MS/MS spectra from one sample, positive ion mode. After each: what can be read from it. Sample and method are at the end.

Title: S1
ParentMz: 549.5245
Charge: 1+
547.508 (4751)
532.516 (4873)
531.516 (9999) (C36H67O2+ loss of H2O)
151.149 (5805) (C11H19+)
137.133 (4274) (C10H17+)
137.097 (4033) (C9H13O+)
123.118 (7182) (C9H15+)
121.101 (3845)
109.102 (7001) (C8H13+)
95.086 (5488) (C7H11+)
//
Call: The ion is best explained as C36H69O3+. Eluted at 10.9 min.

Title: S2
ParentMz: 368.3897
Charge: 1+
368.390 (9999) (precursor)
313.330 (466)
312.327 (1909) (C20H42NO+ loss of C4H8)
257.268 (110)
256.264 (624) (C16H34NO+)
144.139 (59)
131.163 (122)
130.159 (1418) (C8H20N+)
128.144 (70)
102.092 (58)
//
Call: C24H50NO+; most likely C24H49NO as [M+H]+. No structure assigned. Eluted at 10.5 min.
Possible structures for C24H49NO [M+H]+ (probability): 0.29 N,N-dibutylhexadecanamide, CCCCCCCCCCCCCCCC(=O)N(CCCC)CCCC; 0.10 CCCCCCCCCCCCCCCC(=O)N(CC(C)C)CC(C)C (in silico); 0.61 none of these

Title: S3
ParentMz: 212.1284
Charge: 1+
212.130 (2293) (precursor)
154.087 (1795) (C8H12NO2+ loss of C3H6O)
152.106 (4262)
123.080 (1754)
112.076 (4895) (C6H10NO+)
111.081 (6000) (C7H11O+)
110.097 (9999) (C7H12N+)
96.081 (4770) (C6H10N+)
93.071 (2241) (C7H9+)
91.055 (1948) (C7H7+)
//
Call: The ion is C11H18NO3+. Eluted at 13.1 min.

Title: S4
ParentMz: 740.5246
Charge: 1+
604.538 (690)
603.535 (5771) (C39H71O4+)
337.274 (782) (C21H37O3+)
308.288 (555)
307.283 (2573)
306.280 (9999) (C20H36NO+)
237.111 (273)
209.078 (355)
184.074 (381)
123.042 (275)
//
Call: The ion is C41H75NO8P+. Likely class: Glycerophospholipids. Eluted at 8.6 min.

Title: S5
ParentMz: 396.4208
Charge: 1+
396.420 (9999) (precursor)
341.361 (363)
340.358 (1255) (C22H46NO+ loss of C4H8)
285.300 (86)
284.296 (376) (C18H38NO+)
131.163 (105)
130.160 (1081) (C8H20N+)
128.143 (56) (C8H18N+)
//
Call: C26H54NO+; most likely C26H53NO as [M+H]+. No structure assigned. Likely class: Fatty Acyls. Eluted at 11.1 min.
Possible structures for C26H53NO [M+H]+ (probability): 0.24 N,N-dibutyloctadecanamide, CCCCCCCCCCCCCCCCCC(=O)N(CCCC)CCCC; 0.21 N,N-bis(2-methylpropyl)octadecanamide, CCCCCCCCCCCCCCCCCC(=O)N(CC(C)C)CC(C)C; 0.04 N,N-di(butan-2-yl)octadecanamide, CCCCCCCCCCCCCCCCCC(=O)N(C(C)CC)C(C)CC; 0.51 none of these

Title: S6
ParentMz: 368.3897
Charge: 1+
368.389 (9999) (precursor)
366.373 (353)
313.329 (400)
312.327 (1811) (C20H42NO+ loss of C4H8)
256.263 (575) (C16H34NO+)
237.111 (161)
209.078 (168)
130.160 (1311) (C8H20N+)
123.081 (173)
123.042 (193)
//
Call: C24H50NO+; most likely C24H49NO as [M+H]+. No structure assigned. Eluted at 10.5 min.
Possible structures for C24H49NO [M+H]+ (probability): 0.29 N,N-dibutylhexadecanamide, CCCCCCCCCCCCCCCC(=O)N(CCCC)CCCC; 0.10 CCCCCCCCCCCCCCCC(=O)N(CC(C)C)CC(C)C (in silico); 0.61 none of these

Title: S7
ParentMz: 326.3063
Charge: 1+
326.306 (9999) (precursor)
239.238 (250)
109.102 (247)
95.087 (854) (C7H11+)
89.079 (464)
88.077 (8051) (C4H10NO+)
85.102 (372) (C6H13+)
81.070 (321)
71.086 (259)
70.065 (296)
//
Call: The ion is C20H40NO2+. Eluted at 8.9 min.
Possible structures for C20H39NO2 [M+H]+ (probability): 0.11 1-morpholin-4-ylhexadecan-1-one, CCCCCCCCCCCCCCCC(=O)N1CCOCC1; 0.89 none of these

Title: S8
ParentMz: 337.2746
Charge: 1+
335.183 (6093)
209.078 (6503)
135.118 (5829) (C10H15+)
123.118 (6908) (C9H15+)
123.081 (5952)
123.043 (6962)
121.101 (5722) (C9H13+)
111.081 (5424) (C7H11O+)
109.101 (7509) (C8H13+)
95.086 (9999) (C7H11+)
//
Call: The ion is C21H37O3+. Eluted at 10.5 min.
Possible structures for C21H36O3 [M+H]+ (probability): 0.36 Pregnanetriol, CC(O)C1(O)CCC2C3CCC4CC(O)CCC4(C)C3CCC21C; 0.64 none of these

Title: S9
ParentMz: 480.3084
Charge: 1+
341.297 (654)
340.294 (2912)
339.290 (9999) (C21H39O3+)
313.274 (382)
309.298 (540)
308.294 (1778)
209.077 (290)
173.024 (373)
155.010 (655) (C3H8O5P+)
95.087 (531) (C7H11+)
//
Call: lysophosphatidylethanolamine; LPE 18:1; C23H46NO7P; [M+H]+. Eluted at 7.1 min.

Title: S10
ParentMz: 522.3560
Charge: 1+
522.356 (1683) (precursor)
504.345 (409) (C26H51NO6P+ loss of H2O)
339.290 (322)
185.077 (700)
184.074 (9999) (C5H15NO4P+)
125.000 (463) (C2H6O4P+)
104.107 (2270) (C5H14NO+)
86.097 (354)
//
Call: Level 3: LPC 18:1 | C26H52NO7P | [M+H]+. Eluted at 7.2 min.

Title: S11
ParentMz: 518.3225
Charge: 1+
518.322 (1200) (precursor)
460.254 (2464)
459.250 (9999) (C21H41NaO7P+ loss of C3H9N)
313.274 (1788) (C19H37O3+)
223.095 (442)
184.073 (2102)
146.982 (2553) (C2H5NaO4P+)
123.080 (423)
123.041 (426)
104.108 (3906) (C5H14NO+)
//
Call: Tentative: LPC 16:0 (C24H50NO7P, [M+Na]+). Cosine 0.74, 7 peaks. Eluted at 7.0 min.

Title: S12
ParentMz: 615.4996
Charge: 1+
615.499 (9999) (precursor)
597.489 (2397) (C39H65O4+ loss of H2O)
337.274 (5512) (C21H37O3+)
335.258 (3637) (C21H35O3+)
261.222 (2298) (C18H29O+)
135.118 (1753) (C10H15+)
123.042 (1691)
121.102 (1815) (C9H13+)
109.102 (2522) (C8H13+)
95.086 (1649) (C7H11+)
//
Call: Tentative composition C39H67O5+. Eluted at 9.8 min.

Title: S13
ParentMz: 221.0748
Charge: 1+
221.074 (9999) (precursor)
178.052 (953)
177.049 (8871) (C9H9N2S+ loss of C2H4O)
175.028 (755)
163.076 (840)
150.037 (5707) (C8H8NS+ loss of C3H5NO)
136.022 (2534) (C7H6NS+ from *c1nc2ccccc2s1)
124.025 (699)
117.061 (967)
109.012 (2329) (C6H5S+)
//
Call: C11H12N2OS, seen as [M+H]+. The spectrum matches 2-(4-Morpholinyl)benzothiazole, c1ccc2sc(N3CCOCC3)nc2c1 (MSI level 2). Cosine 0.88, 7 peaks. Eluted at 8.1 min.

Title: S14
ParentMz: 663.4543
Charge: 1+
663.454 (1296) (precursor)
608.396 (1623)
607.391 (3896) (C38H56O4P+ loss of C4H8)
552.333 (2500)
551.330 (6635) (C34H48O4P+)
496.270 (3171)
495.267 (9999) (C30H40O4P+)
440.208 (824)
439.205 (3242) (C26H32O4P+)
383.142 (873) (C22H24O4P+)
//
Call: [M+H]+ of Tris(2,4-di-tert-butylphenyl)phosphate (C42H63O4P); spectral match. CC(C)(C)c1ccc(OP(=O)(Oc2ccc(C(C)(C)C)cc2C(C)(C)C)Oc2ccc(C(C)(C)C)cc2C(C)(C)C)c(C(C)(C)C)c1. Eluted at 11.5 min.

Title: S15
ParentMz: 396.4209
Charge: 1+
396.421 (9999) (precursor)
342.366 (56)
341.361 (341)
340.359 (1356) (C22H46NO+ loss of C4H8)
285.299 (101)
284.296 (382) (C18H38NO+)
131.163 (98)
130.159 (1224) (C8H20N+)
//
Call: C26H54NO+; most likely C26H53NO as [M+H]+. No structure assigned. Eluted at 11.1 min.
Possible structures for C26H53NO [M+H]+ (probability): 0.24 N,N-dibutyloctadecanamide, CCCCCCCCCCCCCCCCCC(=O)N(CCCC)CCCC; 0.21 N,N-bis(2-methylpropyl)octadecanamide, CCCCCCCCCCCCCCCCCC(=O)N(CC(C)C)CC(C)C; 0.04 N,N-di(butan-2-yl)octadecanamide, CCCCCCCCCCCCCCCCCC(=O)N(C(C)CC)C(C)CC; 0.51 none of these

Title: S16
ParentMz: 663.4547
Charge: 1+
663.454 (1215) (precursor)
608.395 (1587)
607.391 (3630) (C38H56O4P+ loss of C4H8)
552.333 (2347)
551.329 (6469) (C34H48O4P+)
496.270 (3200)
495.267 (9999) (C30H40O4P+)
440.208 (898)
439.204 (3259) (C26H32O4P+)
383.142 (749) (C22H24O4P+)
//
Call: Putatively Tris(2,4-di-tert-butylphenyl)phosphate (C42H63O4P, [M+H]+): c1(C(C)(C)C)cc(C(C)(C)C)ccc1OP(=O)(Oc1ccc(C(C)(C)C)cc1C(C)(C)C)Oc1ccc(C(C)(C)C)cc1C(C)(C)C. Eluted at 11.5 min.

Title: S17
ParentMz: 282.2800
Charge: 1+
135.118 (6083) (C10H15+)
121.102 (7172) (C9H13+)
107.086 (8354) (C8H11+)
100.076 (5512) (C5H10NO+)
97.102 (7123) (C7H13+)
97.065 (5195) (C6H9O+)
95.086 (7992) (C7H11+)
93.070 (5712) (C7H9+)
83.086 (9999) (C6H11+)
81.071 (5097) (C6H9+)
//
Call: C18H36NO+; most likely C18H35NO as [M+H]+. No structure assigned. Eluted at 8.4 min.

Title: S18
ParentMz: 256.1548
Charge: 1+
179.108 (2436) (C11H15O2+ loss of C2H7NO2)
139.076 (2237) (C8H11O2+)
137.097 (9999) (C9H13O+)
123.082 (2470)
122.073 (1407) (C8H10O+•)
119.085 (1647)
111.082 (1832)
109.102 (3906) (C8H13+)
99.044 (2751) (C5H7O2+)
97.065 (2641) (C6H9O+)
//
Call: The ion is C13H22NO4+. Eluted at 11.9 min.

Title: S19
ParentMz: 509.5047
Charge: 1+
310.310 (1420)
299.305 (1866) (C18H39N2O+)
283.284 (1786)
282.280 (8485) (C18H36NO+)
281.297 (1306) (C18H37N2+)
271.276 (1642) (C16H35N2O+)
255.250 (1651)
254.249 (9999) (C16H32NO+)
253.264 (1647) (C16H33N2+)
226.216 (1444) (C14H28NO+)
//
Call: C32H65N2O2+; most likely C32H64N2O2 as [M+H]+. No structure assigned. Eluted at 11.1 min.
Possible structures for C32H64N2O2 [M+H]+ (probability): 0.50 N-[2-(tetradecanoylamino)ethyl]hexadecanamide, CCCCCCCCCCCCCCCC(=O)NCCNC(=O)CCCCCCCCCCCCC; 0.50 none of these

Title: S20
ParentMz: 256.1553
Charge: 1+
179.107 (1245) (C11H15O2+ loss of C2H7NO2)
139.076 (2044) (C8H11O2+)
137.097 (9999) (C9H13O+)
123.080 (2123)
119.086 (1307) (C9H11+)
111.081 (975) (C7H11O+)
109.101 (1897) (C8H13+)
97.066 (1156)
95.087 (1726) (C7H11+)
93.070 (1034) (C7H9+)
//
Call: The ion is C13H22NO4+. Eluted at 11.5 min.

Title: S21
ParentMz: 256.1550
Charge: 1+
179.107 (1805) (C11H15O2+ loss of C2H7NO2)
139.075 (4248) (C8H11O2+)
138.098 (991)
137.096 (9999) (C9H13O+)
123.081 (2267)
111.081 (1152) (C7H11O+)
109.102 (2003) (C8H13+)
99.044 (1036) (C5H7O2+)
97.065 (1598) (C6H9O+)
95.086 (1147) (C7H11+)
//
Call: The ion is C13H22NO4+. Eluted at 11.7 min.

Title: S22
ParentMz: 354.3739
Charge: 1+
354.374 (9999) (precursor)
285.299 (691)
284.295 (3437) (C18H38NO+ loss of C5H10)
223.093 (177)
209.079 (331)
165.089 (159)
123.042 (200)
121.102 (140) (C9H13+)
121.061 (190)
88.076 (337) (C4H10NO+)
//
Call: C23H48NO+; most likely C23H47NO as [M+H]+. No structure assigned. Eluted at 10.0 min.
Possible structures for C23H47NO [M+H]+ (probability): 0.12 N-(3-methylbutyl)octadecanamide, CCCCCCCCCCCCCCCCCC(=O)NCCC(C)C; 0.11 amylamine-C18:0, CCCCCCCCCCCCCCCCCC(=O)NCCCCC; 0.77 none of these

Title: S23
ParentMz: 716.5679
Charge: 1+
555.519 (954)
554.515 (2785) (C34H68NO4+)
538.509 (886)
537.508 (3762)
536.505 (9999) (C34H66NO3+)
307.283 (930)
306.281 (3974) (C20H36NO+)
282.280 (2810) (C18H36NO+)
272.259 (1258) (C16H34NO2+)
264.270 (1159) (C18H34N+)
//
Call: C40H78NO9+; most likely C40H77NO9 as [M+H]+. No structure assigned. Eluted at 10.0 min.

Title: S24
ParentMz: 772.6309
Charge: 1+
611.581 (1517)
610.577 (3776) (C38H76NO4+)
594.577 (883)
593.569 (4209)
592.568 (9999) (C38H74NO3+)
396.421 (627) (C26H54NO+)
328.323 (742) (C20H42NO2+)
283.286 (703)
282.280 (1727) (C18H36NO+)
264.269 (962) (C18H34N+)
//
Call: The ion is C44H86NO9+. Eluted at 11.1 min.

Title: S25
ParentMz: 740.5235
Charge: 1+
604.538 (491)
603.536 (4116) (C39H71O4+)
337.274 (522) (C21H37O3+)
308.292 (471)
307.282 (3076)
306.279 (9999) (C20H36NO+)
265.254 (330)
237.113 (219)
137.058 (434)
123.042 (408)
//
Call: The ion is C41H75NO8P+. Likely class: Glycerophospholipids. Eluted at 8.5 min.

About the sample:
Source given for the study: food metagenome
Instrument: maXis
Preparation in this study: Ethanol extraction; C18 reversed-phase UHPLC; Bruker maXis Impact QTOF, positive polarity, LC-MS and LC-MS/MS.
This injection: material: food; setting: Amazon food; method: C18 RP-UHPLC, maXis Impact, positive mode; food: Cheese pastry; extract: ethanol
Dataset: UrbanizationGradient Foods
Accession: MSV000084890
